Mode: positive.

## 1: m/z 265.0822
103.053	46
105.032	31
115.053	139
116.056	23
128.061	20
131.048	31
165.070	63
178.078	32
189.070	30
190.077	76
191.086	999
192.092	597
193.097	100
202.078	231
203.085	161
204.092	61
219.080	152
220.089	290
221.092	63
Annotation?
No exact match. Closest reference: xenofuranone, COC1=C(c2ccccc2)C(Cc2ccccc2)OC1=O ([M+H]+ 281.1172), shifted by -16.0313 (-CH4). Ion C17H13O3+, neutral C17H12O3. The link is tentative. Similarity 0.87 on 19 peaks. Eluted at 569 s.
Fragment ions: 219.080 = C16H11O+ | 203.085 = C16H11+ | 191.086 = C15H11+ | 189.070 = C15H9+ | 165.070 = C13H9+ | 131.048 = C9H7O+ | 115.053 = C9H7+ | 105.032 = C7H5O+ | 103.053 = C8H7+

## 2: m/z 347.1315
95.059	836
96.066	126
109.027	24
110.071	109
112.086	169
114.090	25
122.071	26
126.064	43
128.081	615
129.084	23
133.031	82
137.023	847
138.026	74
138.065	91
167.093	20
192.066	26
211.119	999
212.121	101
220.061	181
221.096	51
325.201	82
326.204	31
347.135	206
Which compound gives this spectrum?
C16H19N4O5+; most likely C16H18N4O5 as [M+H]+. No structure assigned. Class: Carboxylic acids and derivatives. Eluted at 226 s.
Fragment ions: 347.135 = C16H19N4O5+ (precursor) | 220.061 = C11H10NO4+ | 211.119 = C9H15N4O2+ | 138.065 = C6H8N3O+ | 137.023 = C7H5O3+ | 128.081 = C5H10N3O+ | 126.064 = C5H8N3O+ | 112.086 = C5H10N3+ | 110.071 = C5H8N3+ | 95.059 = C5H7N2+
Candidates for C16H18N4O5 [M+H]+, with the chance of each: CC1OC(c2cccc(O)c2O)=NC1C(=O)N(O)CCc1c[nH]cn1 (30%) | OPV, CC1ON(CCc2cnc[nH]2)C(=O)C1NC(=O)c1cccc(O)c1O (23%) | other (47%)

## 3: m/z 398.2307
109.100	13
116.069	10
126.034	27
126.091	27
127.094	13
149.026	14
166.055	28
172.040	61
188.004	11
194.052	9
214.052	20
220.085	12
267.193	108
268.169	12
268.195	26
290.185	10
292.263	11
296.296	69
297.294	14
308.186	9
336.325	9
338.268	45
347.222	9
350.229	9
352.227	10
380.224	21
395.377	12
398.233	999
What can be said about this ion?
C19H37NNaO4S+; most likely C19H37NO4S as [M+Na]+. No structure assigned. Eluted at 626 s.
Fragment ions: 398.233 = C19H37NNaO4S+ (precursor) | 380.224 = C19H35NNaO3S+ | 352.227 = C18H35NNaO2S+ | 350.229 = C18H33NNaO4+ | 347.222 = C18H35O4S+ | 338.268 = C18H37NNaO3+ | 308.186 = C14H30NO4S+ | 292.263 = C19H34NO+ | 149.026 = C5H9O3S+ | 126.091 = C7H12NO+ | 116.069 = C5H10NO2+ | 109.100 = C8H13+
Candidates for C19H37NO4S [M+Na]+, with the chance of each: 3-hydroxytetradecanoyl methionine, CCCCCCCCCCCC(O)CC(=O)NC(CCSC)C(=O)O (in silico) (17%) | other (83%)

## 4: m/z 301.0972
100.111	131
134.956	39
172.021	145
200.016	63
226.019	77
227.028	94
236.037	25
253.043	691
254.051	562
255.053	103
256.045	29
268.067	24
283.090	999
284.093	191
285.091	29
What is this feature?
C16H17N2O2S+; most likely C16H16N2O2S as [M+H]+. No structure assigned. Eluted at 519 s.
Fragment ions: 283.090 = C16H15N2OS+ | 253.043 = C14H9N2OS+ | 227.028 = C12H7N2OS+ | 200.016 = C11H6NOS+ | 172.021 = C10H6NS+

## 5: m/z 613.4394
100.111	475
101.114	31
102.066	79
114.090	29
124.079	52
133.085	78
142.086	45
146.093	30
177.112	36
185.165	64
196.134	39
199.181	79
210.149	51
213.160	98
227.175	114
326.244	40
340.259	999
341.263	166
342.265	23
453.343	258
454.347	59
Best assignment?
C34H57N6O4+; most likely C34H56N6O4 as [M+H]+. No structure assigned. Class: Carboxylic acids and derivatives. Eluted at 447 s.
Fragment ions: 210.149 = C12H20NO2+ | 199.181 = C11H23N2O+ | 185.165 = C10H21N2O+ | 142.086 = C7H12NO2+ | 102.066 = C3H8N3O+ | 100.111 = C6H14N+
Candidates for C34H56N6O4 [M+H]+, with the chance of each: CC(C)C(NC(=O)C(C(C)C)N(C)C)C(=O)N(C)C(C(=O)N(C)C(C(=O)NCCc1c[nH]c2ccccc12)C(C)C)C(C)C (in silico) (15%) | other (85%)

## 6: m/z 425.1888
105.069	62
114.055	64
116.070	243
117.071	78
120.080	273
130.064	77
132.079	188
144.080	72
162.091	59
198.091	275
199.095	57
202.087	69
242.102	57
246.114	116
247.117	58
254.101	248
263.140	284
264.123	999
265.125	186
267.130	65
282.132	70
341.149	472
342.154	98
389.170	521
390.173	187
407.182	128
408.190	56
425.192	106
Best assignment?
C20H29N2O8+; most likely C20H28N2O8 as [M+H]+. No structure assigned. Class: Carboxylic acids and derivatives. Eluted at 247 s.
Fragment ions: 425.192 = C20H29N2O8+ (precursor) | 407.182 = C20H27N2O7+ | 389.170 = C20H25N2O6+ | 341.149 = C19H21N2O4+ | 282.132 = C14H20NO5+ | 267.130 = C13H19N2O4+ | 264.123 = C14H18NO4+ | 254.101 = C12H16NO5+ | 242.102 = C11H16NO5+ | 202.087 = C12H12NO2+ | 198.091 = C13H12NO+ | 162.091 = C10H12NO+ | 144.080 = C10H10N+ | 132.079 = C9H10N+ | 130.064 = C9H8N+ | 120.080 = C8H10N+ | 116.070 = C5H10NO2+ | 114.055 = C5H8NO2+ | 105.069 = C8H9+
Candidates for C20H28N2O8 [M+H]+, with the chance of each: O=C(CNC(Cc1ccccc1)C(=O)N1CCCC1C(=O)O)C(O)C(O)C(O)CO (in silico) (19%) | O=C(O)C1CCCN1C(=O)C(Cc1ccccc1)NCC1(O)OC(CO)C(O)C1O (in silico) (4%) | other (77%)

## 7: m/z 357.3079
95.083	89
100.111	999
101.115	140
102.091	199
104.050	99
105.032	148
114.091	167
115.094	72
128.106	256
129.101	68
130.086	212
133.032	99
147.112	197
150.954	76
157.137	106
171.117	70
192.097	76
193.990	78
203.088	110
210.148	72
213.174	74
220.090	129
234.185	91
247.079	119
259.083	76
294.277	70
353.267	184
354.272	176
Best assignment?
The ion is C20H41N2O3+. Eluted at 556 s.
Fragment ions: 294.277 = C19H36NO+ | 171.117 = C13H15+ | 147.112 = C6H15N2O2+ | 130.086 = C6H12NO2+ | 129.101 = C6H13N2O+ | 128.106 = C7H14NO+ | 114.091 = C6H12NO+ | 105.032 = C7H5O+ | 104.050 = C7H6N+ | 102.091 = C5H12NO+ | 100.111 = C6H14N+ | 95.083 = C7H11+

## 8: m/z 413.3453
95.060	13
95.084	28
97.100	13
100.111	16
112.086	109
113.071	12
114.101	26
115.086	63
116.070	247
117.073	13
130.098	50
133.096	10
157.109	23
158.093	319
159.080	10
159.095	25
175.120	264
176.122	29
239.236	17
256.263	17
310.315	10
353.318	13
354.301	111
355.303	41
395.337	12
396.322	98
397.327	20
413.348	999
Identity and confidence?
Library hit: C16:0 N-Acyl Arginine; C22H44N4O3; [M+H]+; CCCCCCCCCCCCCCCC(=O)NC(CCCN=C(N)N)C(=O)O. Chain, branch and double-bond positions are not determined. Eluted at 594 s.
Fragment ions: 413.348 = C22H45N4O3+ (precursor) | 396.322 = C22H42N3O3+ | 395.337 = C22H43N4O2+ | 354.301 = C21H40NO3+ | 353.318 = C21H41N2O2+ | 256.263 = C16H34NO+ | 239.236 = C16H31O+ | 133.096 = C5H13N2O2+ | 130.098 = C5H12N3O+ | 116.070 = C5H10NO2+ | 115.086 = C5H11N2O+ | 114.101 = C5H12N3+ | 113.071 = C5H9N2O+ | 112.086 = C5H10N3+ | 97.100 = C7H13+ | 95.084 = C7H11+ | 95.060 = C5H7N2+

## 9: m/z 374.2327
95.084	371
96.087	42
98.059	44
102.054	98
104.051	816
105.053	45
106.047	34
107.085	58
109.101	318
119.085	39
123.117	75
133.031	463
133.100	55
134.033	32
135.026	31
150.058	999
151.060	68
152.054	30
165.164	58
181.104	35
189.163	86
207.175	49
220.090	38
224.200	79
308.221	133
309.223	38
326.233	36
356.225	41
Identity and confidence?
Level 3: related to the [M+H]+ ion of 3-hydroxytetradecanoyl cysteine, CCCCCCCCCCCC(O)CC(=O)NC(CS)C(=O)O, with +C2H2 (+26.0157 Da). Likely C19H35NO4S, observed as [M+H]+. Reads as C2H2 more (two carbons and a double bond). The scaffold is a hypothesis. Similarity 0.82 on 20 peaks. Eluted at 589 s.
Fragment ions: 356.225 = C19H34NO3S+ | 326.233 = C18H32NO4+ | 224.200 = C14H26NO+ | 207.175 = C14H23O+ | 189.163 = C14H21+ | 150.058 = C5H12NO2S+ | 133.100 = C10H13+ | 133.031 = C5H9O2S+ | 123.117 = C9H15+ | 119.085 = C9H11+ | 109.101 = C8H13+ | 107.085 = C8H11+ | 104.051 = C4H10NS+ | 102.054 = C4H8NO2+ | 98.059 = C5H8NO+ | 95.084 = C7H11+

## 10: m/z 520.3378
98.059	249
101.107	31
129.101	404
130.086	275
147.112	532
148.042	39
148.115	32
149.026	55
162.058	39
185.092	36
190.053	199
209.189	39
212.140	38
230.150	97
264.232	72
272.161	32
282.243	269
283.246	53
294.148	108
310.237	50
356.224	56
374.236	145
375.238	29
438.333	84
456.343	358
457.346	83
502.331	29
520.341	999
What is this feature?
C25H50N3O6S+; most likely C25H49N3O6S as [M+H]+. No structure assigned. Class: Polypeptides. Eluted at 468 s.
Fragment ions: 520.341 = C25H50N3O6S+ (precursor) | 502.331 = C25H48N3O5S+ | 456.343 = C24H46N3O5+ | 374.236 = C19H36NO4S+ | 356.224 = C19H34NO3S+ | 310.237 = C18H32NO3+ | 294.148 = C11H24N3O4S+ | 282.243 = C17H32NO2+ | 264.232 = C17H30NO+ | 209.189 = C14H25O+ | 190.053 = C7H12NO3S+ | 185.092 = C8H13N2O3+ | 162.058 = C6H12NO2S+ | 149.026 = C5H9O3S+ | 148.042 = C5H10NO2S+ | 147.112 = C6H15N2O2+ | 130.086 = C6H12NO2+ | 129.101 = C6H13N2O+ | 101.107 = C5H13N2+ | 98.059 = C5H8NO+
Candidates for C25H49N3O6S [M+H]+, with the chance of each: CCCCCCCCCCCC(O)CC(=O)NC(CCS(C)=O)C(=O)NC(CCCCN)C(=O)O (in silico) (21%) | other (79%)

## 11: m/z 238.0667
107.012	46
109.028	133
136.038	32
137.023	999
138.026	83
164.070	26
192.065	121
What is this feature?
C11H12NO5+; most likely C11H11NO5 as [M+H]+. No structure assigned. Eluted at 283 s.
Fragment ions: 192.065 = C10H10NO3+ | 137.023 = C7H5O3+ | 109.028 = C6H5O2+
Candidates for C11H11NO5 [M+H]+, with the chance of each: CC1OC(c2cccc(O)c2O)=NC1C(=O)O (19%) | other (81%)

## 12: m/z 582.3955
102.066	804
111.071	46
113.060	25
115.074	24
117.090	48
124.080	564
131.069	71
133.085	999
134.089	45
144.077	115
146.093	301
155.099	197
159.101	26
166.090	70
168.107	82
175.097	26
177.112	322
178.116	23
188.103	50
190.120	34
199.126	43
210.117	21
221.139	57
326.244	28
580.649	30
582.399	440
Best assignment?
C31H53N5NaO4+; most likely C31H53N5O4 as [M+Na]+. No structure assigned. Class: Carboxylic acids and derivatives. Another ion of the same compound would help confirm this. Eluted at 438 s.
Fragment ions: 582.399 = C31H53N5NaO4+ (precursor) | 131.069 = C6H11O3+ | 117.090 = C6H13O2+ | 102.066 = C3H8N3O+

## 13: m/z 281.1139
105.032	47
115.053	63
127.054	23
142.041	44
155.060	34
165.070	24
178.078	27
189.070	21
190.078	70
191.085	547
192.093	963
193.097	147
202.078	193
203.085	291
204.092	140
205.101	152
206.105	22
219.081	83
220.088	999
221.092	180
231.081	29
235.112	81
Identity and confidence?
Level 4: C18H16O3 | [M+H]+. Eluted at 573 s.
Fragment ions: 235.112 = C17H15O+ | 219.081 = C16H11O+ | 205.101 = C16H13+ | 203.085 = C16H11+ | 191.085 = C15H11+ | 115.053 = C9H7+ | 105.032 = C7H5O+

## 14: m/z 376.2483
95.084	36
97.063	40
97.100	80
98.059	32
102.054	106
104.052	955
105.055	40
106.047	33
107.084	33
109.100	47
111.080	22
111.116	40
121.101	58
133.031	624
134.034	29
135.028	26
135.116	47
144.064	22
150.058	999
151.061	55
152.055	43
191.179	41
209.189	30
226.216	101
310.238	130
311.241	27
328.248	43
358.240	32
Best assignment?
C19H38NO4S+; most likely C19H37NO4S as [M+H]+. No structure assigned. Eluted at 625 s.
Fragment ions: 328.248 = C18H34NO4+ | 310.238 = C18H32NO3+ | 226.216 = C14H28NO+ | 191.179 = C14H23+ | 150.058 = C5H12NO2S+ | 135.116 = C10H15+ | 133.031 = C5H9O2S+ | 121.101 = C9H13+ | 109.100 = C8H13+ | 104.052 = C4H10NS+ | 102.054 = C4H8NO2+ | 97.100 = C7H13+ | 97.063 = C6H9O+
Candidates for C19H37NO4S [M+H]+, with the chance of each: 3-hydroxytetradecanoyl methionine, CCCCCCCCCCCC(O)CC(=O)NC(CCSC)C(=O)O (in silico) (21%) | other (79%)

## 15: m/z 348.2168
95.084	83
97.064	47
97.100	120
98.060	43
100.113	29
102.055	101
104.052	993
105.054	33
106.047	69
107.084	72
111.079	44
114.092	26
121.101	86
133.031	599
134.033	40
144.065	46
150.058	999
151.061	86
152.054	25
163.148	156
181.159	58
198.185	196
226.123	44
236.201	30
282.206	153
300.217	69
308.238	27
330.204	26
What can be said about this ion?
Level 3: related to the [M+H]+ ion of 3-hydroxydecanoyl methionine, CCCCCCCC(O)CC(=O)NC(CCSC)C(=O)O, with +C2H4 (+28.0313 Da). That gives C17H33NO4S ([M+H]+). Probably C2H4 more (chain two carbons longer, or two methyls); the site is not known. The scaffold is a hypothesis. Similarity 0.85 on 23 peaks. Eluted at 554 s.
Fragment ions: 330.204 = C17H32NO3S+ | 300.217 = C16H30NO4+ | 282.206 = C16H28NO3+ | 236.201 = C15H26NO+ | 198.185 = C12H24NO+ | 181.159 = C12H21O+ | 163.148 = C12H19+ | 150.058 = C5H12NO2S+ | 144.065 = C6H10NO3+ | 133.031 = C5H9O2S+ | 121.101 = C9H13+ | 111.079 = C7H11O+ | 107.084 = C8H11+ | 104.052 = C4H10NS+ | 102.055 = C4H8NO2+ | 98.060 = C5H8NO+ | 97.100 = C7H13+ | 97.064 = C6H9O+ | 95.084 = C7H11+

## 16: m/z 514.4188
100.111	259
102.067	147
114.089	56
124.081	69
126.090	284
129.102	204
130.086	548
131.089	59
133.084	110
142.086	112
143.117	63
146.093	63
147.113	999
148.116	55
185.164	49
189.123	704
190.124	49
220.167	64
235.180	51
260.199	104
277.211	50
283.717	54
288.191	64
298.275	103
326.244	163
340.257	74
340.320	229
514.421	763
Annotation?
C28H56N3O5+; most likely C28H55N3O5 as [M+H]+. No structure assigned. Class: Polypeptides. Eluted at 582 s.
Fragment ions: 514.421 = C28H56N3O5+ (precursor) | 340.320 = C21H42NO2+ | 340.257 = C18H34N3O3+ | 326.244 = C17H32N3O3+ | 298.275 = C18H36NO2+ | 288.191 = C13H26N3O4+ | 277.211 = C13H29N2O4+ | 260.199 = C17H26NO+ | 235.180 = C14H23N2O+ | 220.167 = C14H22NO+ | 189.123 = C8H17N2O3+ | 185.164 = C10H21N2O+ | 147.113 = C6H15N2O2+ | 143.117 = C7H15N2O+ | 142.086 = C7H12NO2+ | 130.086 = C6H12NO2+ | 129.102 = C6H13N2O+ | 126.090 = C7H12NO+ | 114.089 = C6H12NO+ | 100.111 = C6H14N+
Candidates for C28H55N3O5 [M+H]+, with the chance of each: CCCCCCCCCCCCCC(O)CC(=O)NC(C(=O)NC(CCCCN)C(=O)O)C(C)CC (in silico) (10%) | CCCCCCCCCCCCCC(O)CC(=O)NC(CC(C)C)C(=O)NC(CCCCN)C(=O)O (in silico) (4%) | other (86%)

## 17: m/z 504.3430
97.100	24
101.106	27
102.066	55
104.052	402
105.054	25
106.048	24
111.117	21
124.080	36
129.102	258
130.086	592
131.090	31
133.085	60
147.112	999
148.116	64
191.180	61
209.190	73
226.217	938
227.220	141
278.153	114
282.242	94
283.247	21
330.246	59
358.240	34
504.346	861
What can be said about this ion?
C25H50N3O5S+; most likely C25H49N3O5S as [M+H]+. No structure assigned. Class: Polypeptides. Eluted at 512 s.
Fragment ions: 504.346 = C25H50N3O5S+ (precursor) | 330.246 = C18H36NO2S+ | 282.242 = C17H32NO2+ | 278.153 = C11H24N3O3S+ | 226.217 = C14H28NO+ | 209.190 = C14H25O+ | 191.180 = C14H23+ | 147.112 = C6H15N2O2+ | 130.086 = C6H12NO2+ | 129.102 = C6H13N2O+ | 104.052 = C4H10NS+ | 102.066 = C3H8N3O+
Candidates for C25H49N3O5S [M+H]+, with the chance of each: CCCCCCCCCCCC(O)CC(=O)NC(CCSC)C(=O)NC(CCCCN)C(=O)O (in silico) (21%) | other (79%)

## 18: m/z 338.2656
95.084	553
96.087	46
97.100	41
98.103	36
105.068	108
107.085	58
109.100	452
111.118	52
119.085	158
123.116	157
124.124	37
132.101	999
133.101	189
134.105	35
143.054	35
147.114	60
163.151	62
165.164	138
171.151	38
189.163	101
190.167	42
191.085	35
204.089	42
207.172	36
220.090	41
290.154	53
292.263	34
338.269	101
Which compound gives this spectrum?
C20H36NO3+; most likely C20H35NO3 as [M+H]+. No structure assigned. Eluted at 616 s.
Fragment ions: 338.269 = C20H36NO3+ (precursor) | 189.163 = C14H21+ | 165.164 = C12H21+ | 147.114 = C11H15+ | 133.101 = C10H13+ | 132.101 = C6H14NO2+ | 123.116 = C9H15+ | 119.085 = C9H11+ | 109.100 = C8H13+ | 107.085 = C8H11+ | 105.068 = C8H9+ | 97.100 = C7H13+ | 95.084 = C7H11+

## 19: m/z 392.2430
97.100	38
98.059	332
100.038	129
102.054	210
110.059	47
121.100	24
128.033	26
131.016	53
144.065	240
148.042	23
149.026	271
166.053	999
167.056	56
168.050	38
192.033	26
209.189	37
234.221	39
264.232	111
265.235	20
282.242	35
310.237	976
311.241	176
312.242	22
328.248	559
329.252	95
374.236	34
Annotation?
C19H38NO5S+; most likely C19H37NO5S as [M+H]+. No structure assigned. Eluted at 543 s.
Fragment ions: 328.248 = C18H34NO4+ | 310.237 = C18H32NO3+ | 264.232 = C17H30NO+ | 166.053 = C5H12NO3S+ | 149.026 = C5H9O3S+ | 144.065 = C6H10NO3+ | 131.016 = C5H7O2S+ | 110.059 = C6H8NO+ | 102.054 = C4H8NO2+ | 100.038 = C4H6NO2+ | 98.059 = C5H8NO+
Candidates for C19H37NO5S [M+H]+, with the chance of each: CCCCCCCCCCCC(O)CC(=O)NC(CCS(C)=O)C(=O)O (in silico) (21%) | other (79%)

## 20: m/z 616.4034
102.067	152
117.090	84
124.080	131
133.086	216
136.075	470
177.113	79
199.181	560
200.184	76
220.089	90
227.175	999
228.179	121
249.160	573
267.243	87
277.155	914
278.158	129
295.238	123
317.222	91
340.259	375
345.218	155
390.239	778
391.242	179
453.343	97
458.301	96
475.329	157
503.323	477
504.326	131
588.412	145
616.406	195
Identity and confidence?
C33H54N5O6+; most likely C33H53N5O6 as [M+H]+. No structure assigned. Class: Carboxylic acids and derivatives. Eluted at 578 s.
Fragment ions: 616.406 = C33H54N5O6+ (precursor) | 588.412 = C32H54N5O5+ | 390.239 = C21H32N3O4+ | 345.218 = C20H29N2O3+ | 267.243 = C16H31N2O+ | 199.181 = C11H23N2O+ | 136.075 = C8H10NO+ | 117.090 = C6H13O2+ | 102.067 = C3H8N3O+

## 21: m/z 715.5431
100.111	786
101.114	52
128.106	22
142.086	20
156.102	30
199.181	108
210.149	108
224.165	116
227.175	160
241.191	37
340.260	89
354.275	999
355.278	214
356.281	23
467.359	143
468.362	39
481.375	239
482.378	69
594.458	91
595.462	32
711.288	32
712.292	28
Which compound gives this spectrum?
C40H71N6O5+; most likely C40H70N6O5 as [M+H]+. No structure assigned. Eluted at 522 s.
Fragment ions: 224.165 = C13H22NO2+ | 210.149 = C12H20NO2+ | 199.181 = C11H23N2O+ | 100.111 = C6H14N+

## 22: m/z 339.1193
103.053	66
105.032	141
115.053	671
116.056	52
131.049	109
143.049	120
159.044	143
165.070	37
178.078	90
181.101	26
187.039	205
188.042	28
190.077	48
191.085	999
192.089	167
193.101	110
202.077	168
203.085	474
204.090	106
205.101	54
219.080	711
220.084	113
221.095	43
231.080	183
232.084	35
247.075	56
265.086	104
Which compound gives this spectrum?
C20H19O5+; most likely C20H18O5 as [M+H]+. No structure assigned. Eluted at 568 s.
Fragment ions: 265.086 = C17H13O3+ | 247.075 = C17H11O2+ | 231.080 = C17H11O+ | 221.095 = C16H13O+ | 219.080 = C16H11O+ | 205.101 = C16H13+ | 203.085 = C16H11+ | 193.101 = C15H13+ | 191.085 = C15H11+ | 187.039 = C11H7O3+ | 159.044 = C10H7O2+ | 143.049 = C10H7O+ | 131.049 = C9H7O+ | 115.053 = C9H7+ | 105.032 = C7H5O+ | 103.053 = C8H7+

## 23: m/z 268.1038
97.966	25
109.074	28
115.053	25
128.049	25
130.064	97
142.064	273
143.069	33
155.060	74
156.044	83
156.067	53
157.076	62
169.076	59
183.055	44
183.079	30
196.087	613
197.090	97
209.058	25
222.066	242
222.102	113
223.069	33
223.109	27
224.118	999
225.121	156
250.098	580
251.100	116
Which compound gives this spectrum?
C15H14N3O2+; most likely C15H13N3O2 as [M+H]+. No structure assigned. Eluted at 213 s.
Fragment ions: 250.098 = C15H12N3O+ | 224.118 = C14H14N3+ | 222.102 = C14H12N3+ | 196.087 = C12H10N3+ | 183.055 = C11H7N2O+ | 169.076 = C11H9N2+ | 157.076 = C10H9N2+ | 156.044 = C10H6NO+ | 155.060 = C10H7N2+ | 142.064 = C10H8N+ | 130.064 = C9H8N+
Candidates for C15H13N3O2 [M+H]+, with the chance of each: O=C(O)c1c(-c2c[nH]c3ccccc23)nc2n1CCC2 (in silico) (13%) | other (87%)

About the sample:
Source: Photorhabdus or Xenorhabdus
Acquired on: impact
Preparation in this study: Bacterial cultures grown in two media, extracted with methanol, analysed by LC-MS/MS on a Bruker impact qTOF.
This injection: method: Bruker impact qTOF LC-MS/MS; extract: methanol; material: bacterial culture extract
Data set: PhotoXeno Thai screen
